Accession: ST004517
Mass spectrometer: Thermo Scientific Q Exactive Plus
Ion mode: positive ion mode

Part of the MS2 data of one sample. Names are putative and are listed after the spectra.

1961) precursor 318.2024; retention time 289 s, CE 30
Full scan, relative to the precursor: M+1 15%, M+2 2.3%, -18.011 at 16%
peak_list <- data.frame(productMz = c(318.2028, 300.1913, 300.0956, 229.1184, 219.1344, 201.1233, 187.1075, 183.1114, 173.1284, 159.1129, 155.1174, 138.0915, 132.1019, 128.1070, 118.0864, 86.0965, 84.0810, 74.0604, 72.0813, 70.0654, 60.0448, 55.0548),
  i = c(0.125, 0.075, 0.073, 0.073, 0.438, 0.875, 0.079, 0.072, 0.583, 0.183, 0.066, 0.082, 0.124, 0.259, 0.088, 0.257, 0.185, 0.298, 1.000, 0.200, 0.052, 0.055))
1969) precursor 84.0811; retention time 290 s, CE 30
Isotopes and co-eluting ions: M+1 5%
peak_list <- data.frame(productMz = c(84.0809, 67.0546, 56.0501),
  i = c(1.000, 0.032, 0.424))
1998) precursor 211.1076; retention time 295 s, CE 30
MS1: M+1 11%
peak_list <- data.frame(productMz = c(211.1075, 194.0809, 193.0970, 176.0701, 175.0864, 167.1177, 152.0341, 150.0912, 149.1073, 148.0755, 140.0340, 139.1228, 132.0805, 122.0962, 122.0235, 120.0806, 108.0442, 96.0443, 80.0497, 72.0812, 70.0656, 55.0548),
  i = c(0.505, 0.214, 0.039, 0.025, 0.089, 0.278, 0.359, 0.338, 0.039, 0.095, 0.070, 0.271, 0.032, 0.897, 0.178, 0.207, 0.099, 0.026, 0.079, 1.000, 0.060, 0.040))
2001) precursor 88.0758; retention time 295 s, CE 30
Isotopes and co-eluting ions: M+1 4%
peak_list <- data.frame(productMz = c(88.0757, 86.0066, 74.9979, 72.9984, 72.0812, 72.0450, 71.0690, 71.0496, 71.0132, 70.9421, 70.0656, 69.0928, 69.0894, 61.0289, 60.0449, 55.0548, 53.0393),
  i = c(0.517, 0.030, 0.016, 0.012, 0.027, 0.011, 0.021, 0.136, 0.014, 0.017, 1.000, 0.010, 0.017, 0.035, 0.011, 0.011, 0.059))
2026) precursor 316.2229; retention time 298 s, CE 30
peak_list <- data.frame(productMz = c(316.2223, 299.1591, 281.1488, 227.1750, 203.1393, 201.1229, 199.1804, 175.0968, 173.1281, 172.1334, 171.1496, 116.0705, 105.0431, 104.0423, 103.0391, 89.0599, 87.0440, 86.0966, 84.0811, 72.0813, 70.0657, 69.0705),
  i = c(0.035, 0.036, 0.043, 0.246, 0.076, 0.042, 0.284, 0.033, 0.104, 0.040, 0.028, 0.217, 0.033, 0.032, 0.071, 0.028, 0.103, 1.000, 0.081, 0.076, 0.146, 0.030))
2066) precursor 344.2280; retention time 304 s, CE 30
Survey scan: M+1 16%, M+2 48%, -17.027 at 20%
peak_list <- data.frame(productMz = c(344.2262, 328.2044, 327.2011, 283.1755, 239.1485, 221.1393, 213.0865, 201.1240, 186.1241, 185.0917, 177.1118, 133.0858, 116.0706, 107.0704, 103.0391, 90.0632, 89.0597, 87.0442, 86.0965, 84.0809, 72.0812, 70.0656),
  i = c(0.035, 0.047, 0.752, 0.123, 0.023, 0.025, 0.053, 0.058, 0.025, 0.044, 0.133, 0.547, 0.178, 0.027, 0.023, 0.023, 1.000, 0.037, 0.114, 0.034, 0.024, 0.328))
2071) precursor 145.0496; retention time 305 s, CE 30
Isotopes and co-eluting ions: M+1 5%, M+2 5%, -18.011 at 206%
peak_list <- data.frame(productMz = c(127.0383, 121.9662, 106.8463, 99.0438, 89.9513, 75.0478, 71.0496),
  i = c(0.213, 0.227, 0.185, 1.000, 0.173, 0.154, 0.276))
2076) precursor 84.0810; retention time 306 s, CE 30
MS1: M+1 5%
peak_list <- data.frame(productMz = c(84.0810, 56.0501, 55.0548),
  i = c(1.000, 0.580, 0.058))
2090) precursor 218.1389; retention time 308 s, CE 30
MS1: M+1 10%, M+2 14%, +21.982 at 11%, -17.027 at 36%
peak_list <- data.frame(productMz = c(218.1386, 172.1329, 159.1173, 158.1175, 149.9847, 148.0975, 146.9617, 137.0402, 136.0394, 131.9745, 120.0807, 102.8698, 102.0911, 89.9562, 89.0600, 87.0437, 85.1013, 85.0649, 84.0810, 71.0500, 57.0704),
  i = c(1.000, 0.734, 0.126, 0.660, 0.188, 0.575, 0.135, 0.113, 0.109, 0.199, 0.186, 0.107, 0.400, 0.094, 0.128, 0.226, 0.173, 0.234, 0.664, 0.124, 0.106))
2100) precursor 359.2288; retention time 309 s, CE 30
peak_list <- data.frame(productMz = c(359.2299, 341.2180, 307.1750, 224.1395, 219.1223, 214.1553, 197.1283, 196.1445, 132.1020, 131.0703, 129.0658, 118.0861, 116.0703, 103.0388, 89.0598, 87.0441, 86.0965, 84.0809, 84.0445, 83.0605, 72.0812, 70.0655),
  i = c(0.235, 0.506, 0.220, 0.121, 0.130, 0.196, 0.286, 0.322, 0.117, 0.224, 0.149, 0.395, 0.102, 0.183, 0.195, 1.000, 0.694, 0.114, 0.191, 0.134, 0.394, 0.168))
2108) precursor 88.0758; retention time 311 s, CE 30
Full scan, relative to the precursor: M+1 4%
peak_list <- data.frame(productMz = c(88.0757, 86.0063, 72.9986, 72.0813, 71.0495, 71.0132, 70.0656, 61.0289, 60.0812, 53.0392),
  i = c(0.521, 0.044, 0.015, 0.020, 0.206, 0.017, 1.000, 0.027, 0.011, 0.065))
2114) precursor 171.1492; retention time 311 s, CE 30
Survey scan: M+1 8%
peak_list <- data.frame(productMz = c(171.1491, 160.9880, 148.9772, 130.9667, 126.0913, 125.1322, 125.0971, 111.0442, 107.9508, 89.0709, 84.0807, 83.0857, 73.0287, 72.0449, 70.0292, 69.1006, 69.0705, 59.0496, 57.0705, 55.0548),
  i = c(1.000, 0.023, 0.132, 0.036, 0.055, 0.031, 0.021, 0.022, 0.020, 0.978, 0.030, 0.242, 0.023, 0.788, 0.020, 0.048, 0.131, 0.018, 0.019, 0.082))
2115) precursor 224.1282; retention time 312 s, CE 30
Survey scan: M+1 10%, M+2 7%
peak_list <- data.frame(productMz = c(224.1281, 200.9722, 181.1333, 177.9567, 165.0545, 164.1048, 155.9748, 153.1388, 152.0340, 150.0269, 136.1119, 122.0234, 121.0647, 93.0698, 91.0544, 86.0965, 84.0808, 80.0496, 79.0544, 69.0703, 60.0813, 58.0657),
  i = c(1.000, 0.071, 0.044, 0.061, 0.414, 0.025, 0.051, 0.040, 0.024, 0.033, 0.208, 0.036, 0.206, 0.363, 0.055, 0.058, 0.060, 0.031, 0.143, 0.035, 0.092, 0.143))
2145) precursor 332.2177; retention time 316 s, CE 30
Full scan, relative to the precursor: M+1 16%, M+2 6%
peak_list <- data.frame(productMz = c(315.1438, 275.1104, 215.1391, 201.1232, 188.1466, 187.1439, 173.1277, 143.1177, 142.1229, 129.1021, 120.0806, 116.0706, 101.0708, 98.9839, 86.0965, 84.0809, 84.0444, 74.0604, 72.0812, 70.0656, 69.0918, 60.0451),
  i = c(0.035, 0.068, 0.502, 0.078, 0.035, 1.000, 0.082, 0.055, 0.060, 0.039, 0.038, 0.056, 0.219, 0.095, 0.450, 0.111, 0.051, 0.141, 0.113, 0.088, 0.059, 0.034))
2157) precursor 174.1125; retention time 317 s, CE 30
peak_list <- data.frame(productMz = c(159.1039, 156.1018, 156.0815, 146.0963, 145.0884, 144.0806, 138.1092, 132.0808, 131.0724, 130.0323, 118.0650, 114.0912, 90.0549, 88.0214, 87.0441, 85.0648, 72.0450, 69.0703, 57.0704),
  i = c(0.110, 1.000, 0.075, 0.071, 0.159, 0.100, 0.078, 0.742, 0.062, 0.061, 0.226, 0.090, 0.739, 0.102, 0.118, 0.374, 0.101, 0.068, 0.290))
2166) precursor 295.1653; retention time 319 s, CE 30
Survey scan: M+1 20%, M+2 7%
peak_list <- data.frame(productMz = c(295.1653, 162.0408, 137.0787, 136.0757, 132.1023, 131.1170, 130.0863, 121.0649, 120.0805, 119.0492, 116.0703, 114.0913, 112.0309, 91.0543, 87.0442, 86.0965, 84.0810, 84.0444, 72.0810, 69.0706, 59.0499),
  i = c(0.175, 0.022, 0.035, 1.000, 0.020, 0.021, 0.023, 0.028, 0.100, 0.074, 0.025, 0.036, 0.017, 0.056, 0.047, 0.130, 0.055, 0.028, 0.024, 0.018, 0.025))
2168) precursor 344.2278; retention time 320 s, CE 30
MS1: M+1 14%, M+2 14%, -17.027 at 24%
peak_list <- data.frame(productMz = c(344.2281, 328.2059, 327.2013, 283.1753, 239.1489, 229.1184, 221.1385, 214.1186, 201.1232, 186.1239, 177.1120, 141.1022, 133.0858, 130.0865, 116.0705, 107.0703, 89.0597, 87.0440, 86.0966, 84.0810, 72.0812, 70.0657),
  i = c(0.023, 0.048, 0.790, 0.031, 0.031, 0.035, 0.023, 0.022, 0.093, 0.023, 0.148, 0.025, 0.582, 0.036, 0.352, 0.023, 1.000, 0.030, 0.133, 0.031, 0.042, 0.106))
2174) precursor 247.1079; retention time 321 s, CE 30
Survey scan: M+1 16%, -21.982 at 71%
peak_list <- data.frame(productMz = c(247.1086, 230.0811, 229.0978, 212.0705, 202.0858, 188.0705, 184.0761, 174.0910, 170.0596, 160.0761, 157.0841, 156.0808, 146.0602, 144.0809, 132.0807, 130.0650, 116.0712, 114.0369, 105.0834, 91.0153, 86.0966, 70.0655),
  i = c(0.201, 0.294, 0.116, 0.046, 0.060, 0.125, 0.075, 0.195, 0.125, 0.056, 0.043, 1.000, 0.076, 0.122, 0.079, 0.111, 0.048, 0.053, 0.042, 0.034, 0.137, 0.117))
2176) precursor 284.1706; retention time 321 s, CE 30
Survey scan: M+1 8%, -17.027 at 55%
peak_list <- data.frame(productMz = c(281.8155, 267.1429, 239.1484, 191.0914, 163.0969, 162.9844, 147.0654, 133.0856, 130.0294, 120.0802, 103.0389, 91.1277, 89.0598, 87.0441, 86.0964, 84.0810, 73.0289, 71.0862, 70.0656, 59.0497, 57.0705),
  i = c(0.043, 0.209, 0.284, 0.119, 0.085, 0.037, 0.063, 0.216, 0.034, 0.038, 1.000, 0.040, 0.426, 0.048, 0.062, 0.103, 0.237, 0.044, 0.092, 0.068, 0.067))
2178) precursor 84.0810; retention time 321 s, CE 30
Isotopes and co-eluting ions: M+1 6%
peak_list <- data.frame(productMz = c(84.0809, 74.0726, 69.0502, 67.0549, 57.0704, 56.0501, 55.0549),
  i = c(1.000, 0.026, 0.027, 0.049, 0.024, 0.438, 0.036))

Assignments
1961 (318.2024): Ion C14H28N3O5+, likely [M+H]+ of C14H27N3O5; structure open.
Ranked candidates for C14H27N3O5 [M+H]+: Val-Thr-Val, CC(C)C(N)C(=O)NC(C(=O)NC(C(=O)O)C(C)C)C(C)O (0.49); not listed (0.51)
Annotated peaks: 318.2028: precursor; 300.1913: C14H26N3O4+ loss of H2O; 229.1184: C10H17N2O4+ loss of C4H11NO; 219.1344: C9H19N2O4+ loss of C5H9NO; 201.1233: C9H17N2O3+; 187.1075: C8H15N2O3+; 173.1284: C8H17N2O2+; 159.1129: C7H15N2O2+; 155.1174: C8H15N2O+; 138.0915: C8H12NO+; 132.1019: C6H14NO2+; 128.1070: C7H14NO+; 118.0864: C5H12NO2+; 86.0965: C5H12N+; 84.0810: C5H10N+; 74.0604: C3H8NO+; 72.0813: C4H10N+; 70.0654: C4H8N+; 60.0448: C2H6NO+; 55.0548: C4H7+
1969 (84.0811): Ion formula C5H10N+; adduct and structure open. May be an in-source fragment.
Annotated peaks: 84.0809: precursor; 67.0546: C5H7+ loss of NH3; 56.0501: C3H6N+ loss of C2H4
1998 (211.1076): Ion C10H15N2O3+, likely [M+H]+ of C10H14N2O3; structure open.
Ranked candidates for C10H14N2O3 [M+H]+: NCCCCn1c(C=O)ccc1C(=O)O (in silico) (0.12); not listed (0.88)
Annotated peaks: 211.1075: precursor; 194.0809: C10H12NO3+ loss of NH3; 175.0864: C10H11N2O+ loss of 2 H2O; 167.1177: C9H15N2O+ loss of CO2; 152.0341: C7H6NO3+ loss of C3H9N; 150.0912: C9H12NO+ loss of CH3NO2; 148.0755: C9H10NO+ loss of CH5NO2; 140.0340: C6H6NO3+ loss of C4H9N; 139.1228: C8H15N2+ loss of C2O3; 122.0962: C8H12N+ loss of C2H3NO3; 122.0235: C6H4NO2+ loss of C4H11NO; 120.0806: C8H10N+ loss of C2H5NO3; 108.0442: C6H6NO+; 80.0497: C5H6N+; 72.0812: C4H10N+; 70.0656: C4H8N+
2001 (88.0758): Ion formula C4H10NO+; adduct and structure open. May be an in-source fragment.
Annotated peaks: 88.0757: precursor; 71.0496: C4H7O+ loss of NH3; 70.0656: C4H8N+ loss of H2O; 53.0393: C4H5+ loss of H2O + NH3
2026 (316.2229): Ion C15H30N3O4+, likely [M+H]+ of C15H29N3O4; structure open.
Annotated peaks: 316.2223: precursor; 227.1750: C12H23N2O2+ loss of C3H7NO2; 203.1393: C9H19N2O3+; 201.1229: C9H17N2O3+; 199.1804: C11H23N2O+; 173.1281: C8H17N2O2+; 116.0705: C5H10NO2+; 103.0391: C4H7O3+; 87.0440: C4H7O2+; 86.0966: C5H12N+; 84.0811: C5H10N+; 72.0813: C4H10N+; 70.0657: C4H8N+
2066 (344.2280): Ion formula C14H34NO8+; adduct and structure open. Class: Organooxygen compounds.
Annotated peaks: 344.2262: precursor; 327.2011: C14H31O8+ loss of NH3; 283.1755: C12H27O7+ loss of C2H7NO; 177.1118: C8H17O4+; 89.0597: C4H9O2+
2071 (145.0496): Ion formula C6H9O4+; adduct and structure open.
Annotated peaks: 127.0383: C6H7O3+ loss of H2O; 99.0438: C5H7O2+ loss of CH2O2; 71.0496: C4H7O+ loss of C2H2O3
2076 (84.0810): Ion formula C5H10N+; adduct and structure open. May be an in-source fragment.
Annotated peaks: 84.0810: precursor; 56.0501: C3H6N+ loss of C2H4; 55.0548: C4H7+ loss of CH3N
2090 (218.1389): Ion formula C10H20NO4+; adduct and structure open. Class: Carboxylic acids and derivatives.
Annotated peaks: 218.1386: precursor; 172.1329: C9H18NO2+ loss of CH2O2; 158.1175: C8H16NO2+ loss of C2H4O2; 148.0975: C6H14NO3+ loss of C4H6O; 120.0807: C8H10N+ loss of C2H10O4; 102.0911: C5H12NO+; 89.0600: C4H9O2+; 87.0437: C4H7O2+; 85.1013: C6H13+; 85.0649: C5H9O+; 84.0810: C5H10N+; 71.0500: C4H7O+; 57.0704: C4H9+
2100 (359.2288): Ion C16H31N4O5+, likely [M+H]+ of C16H30N4O5; structure open.
Annotated peaks: 359.2299: precursor; 341.2180: C16H29N4O4+ loss of H2O; 224.1395: C11H18N3O2+; 219.1223: C10H19O5+; 214.1553: C10H20N3O2+; 197.1283: C10H17N2O2+; 196.1445: C10H18N3O+; 132.1020: C6H14NO2+; 131.0703: C6H11O3+; 129.0658: C5H9N2O2+; 118.0861: C5H12NO2+; 116.0703: C5H10NO2+; 103.0388: C4H7O3+; 89.0598: C4H9O2+; 87.0441: C4H7O2+; 86.0965: C5H12N+; 84.0809: C5H10N+; 84.0445: C4H6NO+; 83.0605: C4H7N2+; 72.0812: C4H10N+; 70.0655: C4H8N+
2108 (88.0758): Ion formula C4H10NO+; adduct and structure open. May be an in-source fragment.
Annotated peaks: 88.0757: precursor; 71.0495: C4H7O+ loss of NH3; 70.0656: C4H8N+ loss of H2O; 53.0392: C4H5+ loss of H2O + NH3
2114 (171.1492): Ion formula C9H19N2O+; adduct and structure open.
Annotated peaks: 171.1491: precursor; 126.0913: C7H12NO+ loss of C2H7N; 89.0709: C3H9N2O+ loss of C6H10; 83.0857: C6H11+ loss of C3H8N2O; 72.0449: C3H6NO+ loss of C6H13N; 69.0705: C5H9+; 55.0548: C4H7+
2115 (224.1282): Ion formula C12H18NO3+; adduct and structure open.
Annotated peaks: 224.1281: precursor; 165.0545: C9H9O3+ loss of C3H9N; 152.0340: C7H6NO3+ loss of C5H12; 136.1119: C9H14N+ loss of C3H4O3; 122.0234: C6H4NO2+; 121.0647: C8H9O+; 93.0698: C7H9+; 91.0544: C7H7+; 86.0965: C5H12N+; 84.0808: C5H10N+; 80.0496: C5H6N+; 79.0544: C6H7+; 69.0703: C5H9+; 60.0813: C3H10N+; 58.0657: C3H8N+
2145 (332.2177): Ion C15H30N3O5+, likely [M+H]+ of C15H29N3O5; structure open. Class: Carboxylic acids and derivatives.
Ranked candidates for C15H29N3O5 [M+H]+: Thr-Leu-Val, CC(C)CC(NC(=O)C(N)C(C)O)C(=O)NC(C(=O)O)C(C)C (0.16); Thr-Ile-Val, CCC(C)C(NC(=O)C(N)C(C)O)C(=O)NC(C(=O)O)C(C)C (0.11); not listed (0.73)
Annotated peaks: 215.1391: C10H19N2O3+; 201.1232: C9H17N2O3+; 187.1439: C9H19N2O2+; 173.1277: C8H17N2O2+; 143.1177: C7H15N2O+; 142.1229: C8H16NO+; 116.0706: C5H10NO2+; 101.0708: C4H9N2O+; 86.0965: C5H12N+; 84.0809: C5H10N+; 84.0444: C4H6NO+; 74.0604: C3H8NO+; 72.0812: C4H10N+; 70.0656: C4H8N+
2157 (174.1125): Ion C8H16NO3+, likely [M+H]+ of C8H15NO3; structure open.
Annotated peaks: 156.1018: C8H14NO2+ loss of H2O; 114.0912: C6H12NO+ loss of C2H4O2; 90.0549: C3H8NO2+ loss of C5H8O; 87.0441: C4H7O2+ loss of C4H9NO; 85.0648: C5H9O+ loss of C3H7NO2; 72.0450: C3H6NO+; 69.0703: C5H9+; 57.0704: C4H9+
2166 (295.1653): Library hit: H-Tyr-Leu-OH; C15H22N2O4; [M+H]+; CC(C)CC(NC(=O)C(N)Cc1ccc(O)cc1)C(=O)O. The isomer H-Tyr-Ile-OH (CCC(C)C(NC(=O)C(N)Cc1ccc(O)cc1)C(=O)O) fits about as well. (Organic acids and derivatives > Carboxylic acids and derivatives).
Annotated peaks: 295.1653: precursor; 136.0757: C8H10NO+; 132.1023: C6H14NO2+; 130.0863: C6H12NO2+; 121.0649: C8H9O+; 120.0805: C8H10N+; 119.0492: C8H7O+; 91.0543: C7H7+; 86.0965: C5H12N+; 84.0810: C5H10N+; 84.0444: C4H6NO+; 72.0810: C4H10N+
2168 (344.2278): Ion formula C14H34NO8+; adduct and structure open. Class: Organooxygen compounds.
Annotated peaks: 344.2281: precursor; 327.2013: C14H31O8+ loss of NH3; 177.1120: C8H17O4+; 89.0597: C4H9O2+
2174 (247.1079): Ion C13H15N2O3+, likely [M+H]+ of C13H14N2O3; structure open.
Ranked candidates for C13H14N2O3 [M+H]+: O=C(O)C1Cc2c([nH]c3ccccc23)C(CO)N1 (0.43); 2-amino-5-(1H-indol-3-yl)-4-oxopentanoic acid, NC(CC(=O)Cc1c[nH]c2ccccc12)C(=O)O (0.04); not listed (0.53)
Annotated peaks: 247.1086: precursor; 230.0811: C13H12NO3+ loss of NH3; 229.0978: C13H13N2O2+ loss of H2O; 212.0705: C13H10NO2+ loss of H2O + NH3; 202.0858: C12H12NO2+ loss of CH3NO; 188.0705: C11H10NO2+ loss of C2H5NO; 184.0761: C12H10NO+ loss of CH5NO2; 174.0910: C11H12NO+ loss of C2H3NO2; 170.0596: C11H8NO+ loss of C2H7NO2; 160.0761: C10H10NO+ loss of C3H5NO2; 156.0808: C11H10N+ loss of C2H5NO3; 146.0602: C9H8NO+; 144.0809: C10H10N+; 132.0807: C9H10N+; 130.0650: C9H8N+; 116.0712: C5H10NO2+; 70.0655: C4H8N+
2176 (284.1706): Ion formula C11H26NO7+; adduct and structure open. Class: Carboxylic acids and derivatives.
Annotated peaks: 267.1429: C11H23O7+ loss of NH3; 239.1484: C10H23O6+ loss of CH3NO; 191.0914: C8H15O5+ loss of C3H11NO2; 163.0969: C7H15O4+; 147.0654: C6H11O4+; 103.0389: C4H7O3+; 89.0598: C4H9O2+; 87.0441: C4H7O2+; 73.0289: C3H5O2+; 71.0862: C5H11+; 59.0497: C3H7O+; 57.0705: C4H9+
2178 (84.0810): Ion formula C5H10N+; adduct and structure open. May be an in-source fragment.
Annotated peaks: 84.0809: precursor; 67.0549: C5H7+ loss of NH3; 57.0704: C4H9+ loss of HCN; 56.0501: C3H6N+ loss of C2H4; 55.0549: C4H7+ loss of CH3N
